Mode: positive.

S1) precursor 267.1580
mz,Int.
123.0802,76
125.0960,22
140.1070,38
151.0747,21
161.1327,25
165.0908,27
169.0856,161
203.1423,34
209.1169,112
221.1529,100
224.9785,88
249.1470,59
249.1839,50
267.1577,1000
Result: Ion formula C15H23O4+; adduct and structure open. Observed at 5.2 min.
Peak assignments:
  123.0802 C8H11O+
  125.0960 C8H13O+
  151.0747 C9H11O2+
  161.1327 C12H17+
  165.0908 C10H13O2+
  169.0856 C9H13O3+
  203.1423 C14H19O+
  209.1169 C12H17O3+
  221.1529 C14H21O2+
  249.1470 C15H21O3+
  267.1577 C15H23O4+ precursor

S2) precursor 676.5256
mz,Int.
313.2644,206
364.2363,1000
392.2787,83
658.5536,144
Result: Ion formula C37H75NO7P+; adduct and structure open. Class: Glycerophospholipids. Observed at 57.6 min.

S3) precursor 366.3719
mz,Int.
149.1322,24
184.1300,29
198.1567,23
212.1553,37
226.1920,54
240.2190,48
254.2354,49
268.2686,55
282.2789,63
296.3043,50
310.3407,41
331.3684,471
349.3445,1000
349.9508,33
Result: Ion formula C24H48NO+; adduct and structure open. Observed at 46.6 min.
Peak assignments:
  282.2789 C18H36NO+
  349.3445 C24H45O+

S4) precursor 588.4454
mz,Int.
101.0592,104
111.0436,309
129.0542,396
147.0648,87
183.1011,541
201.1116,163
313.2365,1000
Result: Ion C32H62NO8+, likely [M+NH4]+ of C32H58O8; structure open. Observed at 33.3 min.
Peak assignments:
  101.0592 C5H9O2+
  111.0436 C6H7O2+
  129.0542 C6H9O3+
  147.0648 C6H11O4+
  183.1011 C10H15O3+
  201.1116 C10H17O4+
  313.2365 C18H33O4+

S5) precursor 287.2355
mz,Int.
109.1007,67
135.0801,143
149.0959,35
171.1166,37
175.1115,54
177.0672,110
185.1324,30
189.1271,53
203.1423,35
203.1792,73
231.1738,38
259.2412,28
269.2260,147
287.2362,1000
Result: Ion formula C20H31O+; adduct and structure open. Observed at 22.1 min.
Peak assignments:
  109.1007 C8H13+
  135.0801 C9H11O+
  149.0959 C10H13O+
  171.1166 C13H15+
  175.1115 C12H15O+
  185.1324 C14H17+
  189.1271 C13H17O+
  203.1423 C14H19O+
  203.1792 C15H23+
  231.1738 C16H23O+
  259.2412 C19H31+
  269.2260 C20H29+
  287.2362 C20H31O+ precursor

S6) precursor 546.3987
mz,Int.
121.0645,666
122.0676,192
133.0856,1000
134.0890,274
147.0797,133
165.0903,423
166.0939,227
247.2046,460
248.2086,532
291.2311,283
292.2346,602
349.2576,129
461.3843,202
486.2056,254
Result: Ion C29H56NO8+, likely [M+NH4]+ of C29H52O8; structure open. Observed at 16.8 min.
Peak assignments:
  121.0645 C8H9O+
  147.0797 C10H11O+
  165.0903 C10H13O2+
  247.2046 C17H27O+
  291.2311 C19H31O2+
  349.2576 C18H37O6+
  461.3843 C26H53O6+
Structure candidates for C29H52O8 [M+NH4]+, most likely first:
  CCCCCCCCCc1ccc(OCCOCCOCCOCCOCCOCCOCCO)cc1, p=0.35
  CCCCCCC(C)(C)c1ccc(OCCOCCOCCOCCOCCOCCOCCO)cc1, p=0.15
  something else, p=0.50

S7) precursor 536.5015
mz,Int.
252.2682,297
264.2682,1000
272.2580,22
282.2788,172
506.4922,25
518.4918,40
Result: Cer 18:1;O2/16:1, C34H65NO3, [M+H]+; ceramide by its class-specific fragments. Observed at 54.4 min.
Peak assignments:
  252.2682 C17H34N+
  264.2682 C18H34N+
  282.2788 C18H36NO+

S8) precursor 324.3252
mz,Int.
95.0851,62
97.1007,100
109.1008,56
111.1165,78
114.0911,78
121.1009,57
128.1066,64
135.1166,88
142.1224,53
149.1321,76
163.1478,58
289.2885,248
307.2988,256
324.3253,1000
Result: Ion formula C21H42NO+; adduct and structure open. Class: Fatty Acyls. Observed at 34.6 min.
Peak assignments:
  95.0851 C7H11+
  97.1007 C7H13+
  109.1008 C8H13+
  111.1165 C8H15+
  114.0911 C6H12NO+
  121.1009 C9H13+
  128.1066 C7H14NO+
  135.1166 C10H15+
  142.1224 C8H16NO+
  149.1321 C11H17+
  163.1478 C12H19+
  289.2885 C21H37+
  307.2988 C21H39O+
  324.3253 C21H42NO+ precursor

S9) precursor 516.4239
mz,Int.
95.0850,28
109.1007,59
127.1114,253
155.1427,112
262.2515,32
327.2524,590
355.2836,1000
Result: Ion C29H58NO6+, likely [M+NH4]+ of C29H54O6; structure open. Class: Glycerolipids. Observed at 49.7 min.
Peak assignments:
  109.1007 C8H13+
  127.1114 C8H15O+
  155.1427 C10H19O+
  327.2524 C19H35O4+
  355.2836 C21H39O4+

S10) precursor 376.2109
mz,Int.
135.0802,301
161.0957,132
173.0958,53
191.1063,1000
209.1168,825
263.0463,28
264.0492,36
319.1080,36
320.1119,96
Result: [M+NH4]+ of Bisphenol A (2,3-dihydroxypropyl) glycidyl ether (C21H26O5); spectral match. CC(C)(c1ccc(OCC(O)CO)cc1)c1ccc(OCC2CO2)cc1. Observed at 6.7 min.
Peak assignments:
  135.0802 C9H11O+
  161.0957 C11H13O+
  173.0958 C12H13O+
  191.1063 C12H15O2+
  209.1168 C12H17O3+

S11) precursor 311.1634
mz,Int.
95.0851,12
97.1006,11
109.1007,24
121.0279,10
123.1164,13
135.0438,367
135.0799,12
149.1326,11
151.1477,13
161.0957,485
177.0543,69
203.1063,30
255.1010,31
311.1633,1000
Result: Avobenzone, C20H22O3, [M+H]+, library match (level 2). SMILES COc1ccc(C(=O)CC(=O)c2ccc(C(C)(C)C)cc2)cc1. Class: Phenylpropanoids and polyketides / Linear 1,3-diarylpropanoids. Observed at 21.1 min.
Peak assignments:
  95.0851 C7H11+
  97.1006 C7H13+
  109.1007 C8H13+
  123.1164 C9H15+
  135.0438 C8H7O2+ methylenedioxybenzyl or methoxybenzoyl
  149.1326 C11H17+
  161.0957 C11H13O+
  177.0543 C10H9O3+
  203.1063 C13H15O2+
  255.1010 C16H15O3+
  311.1633 C20H23O3+ precursor

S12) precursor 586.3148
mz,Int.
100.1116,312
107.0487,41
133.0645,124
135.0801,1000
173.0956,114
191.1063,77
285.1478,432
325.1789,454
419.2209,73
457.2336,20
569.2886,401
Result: Ion formula C36H44NO6+; adduct and structure open. Class: Benzene and substituted derivatives. Observed at 12.6 min.
Peak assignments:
  107.0487 C7H7O+
  133.0645 C9H9O+
  135.0801 C9H11O+
  173.0956 C12H13O+
  191.1063 C12H15O2+
  285.1478 C18H21O3+
  325.1789 C21H25O3+
  419.2209 C27H31O4+
  569.2886 C36H41O6+

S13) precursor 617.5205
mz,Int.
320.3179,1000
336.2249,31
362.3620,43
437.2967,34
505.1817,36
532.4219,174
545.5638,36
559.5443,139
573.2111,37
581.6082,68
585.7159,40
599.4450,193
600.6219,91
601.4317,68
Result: Ion formula C36H70N2NaO4+; adduct and structure open. Another ion of the same compound would help confirm this. Observed at 13.7 min.

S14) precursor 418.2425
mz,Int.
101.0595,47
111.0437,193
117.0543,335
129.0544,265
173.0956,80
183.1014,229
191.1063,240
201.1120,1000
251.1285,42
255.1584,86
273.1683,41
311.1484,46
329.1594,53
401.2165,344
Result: Ion formula C20H36NO8+; adduct and structure open. Observed at 8.0 min.
Peak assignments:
  101.0595 C5H9O2+
  111.0437 C6H7O2+
  117.0543 C5H9O3+
  129.0544 C6H9O3+
  173.0956 C12H13O+
  183.1014 C10H15O3+
  191.1063 C12H15O2+
  201.1120 C10H17O4+
  255.1584 C14H23O4+
  273.1683 C14H25O5+
  329.1594 C16H25O7+
  401.2165 C20H33O8+

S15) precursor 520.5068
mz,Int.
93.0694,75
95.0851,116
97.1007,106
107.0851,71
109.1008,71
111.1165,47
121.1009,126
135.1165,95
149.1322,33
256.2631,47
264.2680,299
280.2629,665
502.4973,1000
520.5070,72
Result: Ion C34H66NO2+, likely [M+H-H2O]+ of C34H67NO3; structure open. Class: Sphingolipids. Observed at 51.7 min.
Peak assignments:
  93.0694 C7H9+
  95.0851 C7H11+
  97.1007 C7H13+
  107.0851 C8H11+
  109.1008 C8H13+
  111.1165 C8H15+
  121.1009 C9H13+
  135.1165 C10H15+
  256.2631 C16H34NO+
  264.2680 C18H34N+
  280.2629 C18H34NO+
  502.4973 C34H64NO+
  520.5070 C34H66NO2+ precursor

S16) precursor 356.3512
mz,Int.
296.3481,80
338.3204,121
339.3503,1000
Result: Ion formula C22H46NO2+; adduct and structure open. Observed at 45.1 min.

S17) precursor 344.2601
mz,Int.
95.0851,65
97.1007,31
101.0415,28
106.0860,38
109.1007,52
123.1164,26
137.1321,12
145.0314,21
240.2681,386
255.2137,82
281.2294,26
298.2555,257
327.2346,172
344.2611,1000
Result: Ion C19H38NO2S+, likely [M+H]+ of C19H37NO2S; structure open. Class: Carboxylic acids and derivatives. Observed at 21.4 min.
Peak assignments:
  95.0851 C7H11+
  97.1007 C7H13+
  101.0415 C5H9S+
  106.0860 C4H12NO2+
  109.1007 C8H13+
  123.1164 C9H15+
  145.0314 C6H9O2S+
  240.2681 C16H34N+
  255.2137 C16H31S+
  281.2294 C18H33S+
  298.2555 C18H36NS+
  327.2346 C19H35O2S+
  344.2611 C19H38NO2S+ precursor
Structure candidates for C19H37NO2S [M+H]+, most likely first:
  CCCCCCCCCCCCCCCC1NC(C(=O)O)CS1 (in silico), p=0.21
  something else, p=0.79

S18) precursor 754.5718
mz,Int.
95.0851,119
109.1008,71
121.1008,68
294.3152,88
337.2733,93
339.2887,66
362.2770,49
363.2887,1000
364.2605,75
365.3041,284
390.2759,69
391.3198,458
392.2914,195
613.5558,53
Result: Lipid PE O-38:4 (C43H80NO7P, [M+H]+); chains and positions are not fixed. Observed at 59.3 min.
Peak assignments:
  95.0851 C7H11+
  109.1008 C8H13+
  121.1008 C9H13+
  294.3152 C20H40N+
  337.2733 C21H37O3+
  339.2887 C21H39O3+
  363.2887 C23H39O3+
  364.2605 C18H39NO4P+
  365.3041 C23H41O3+
  390.2759 C20H41NO4P+
  391.3198 C25H43O3+
  392.2914 C20H43NO4P+
  613.5558 C41H73O3+

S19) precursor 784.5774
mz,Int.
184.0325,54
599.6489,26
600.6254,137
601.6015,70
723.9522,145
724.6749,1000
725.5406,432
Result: Unknown. Observed at 56.1 min.

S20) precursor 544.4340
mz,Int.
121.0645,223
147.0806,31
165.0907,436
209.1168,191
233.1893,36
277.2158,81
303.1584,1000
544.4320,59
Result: Ion formula C34H58NO4+; adduct and structure open. Observed at 46.5 min.
Peak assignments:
  121.0645 C8H9O+
  165.0907 C10H13O2+
  209.1168 C12H17O3+
  277.2158 C18H29O2+
  303.1584 C18H23O4+
  544.4320 C34H58NO4+ precursor

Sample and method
Sample origin: Homo sapiens
MS platform: LTQ Orbitrap Velos
Sample: method: lipidomics, positive mode; time: 24 hours; treatment: MERS-CoV expressing RFP infection; material: Calu-3 2B4 cells
Project: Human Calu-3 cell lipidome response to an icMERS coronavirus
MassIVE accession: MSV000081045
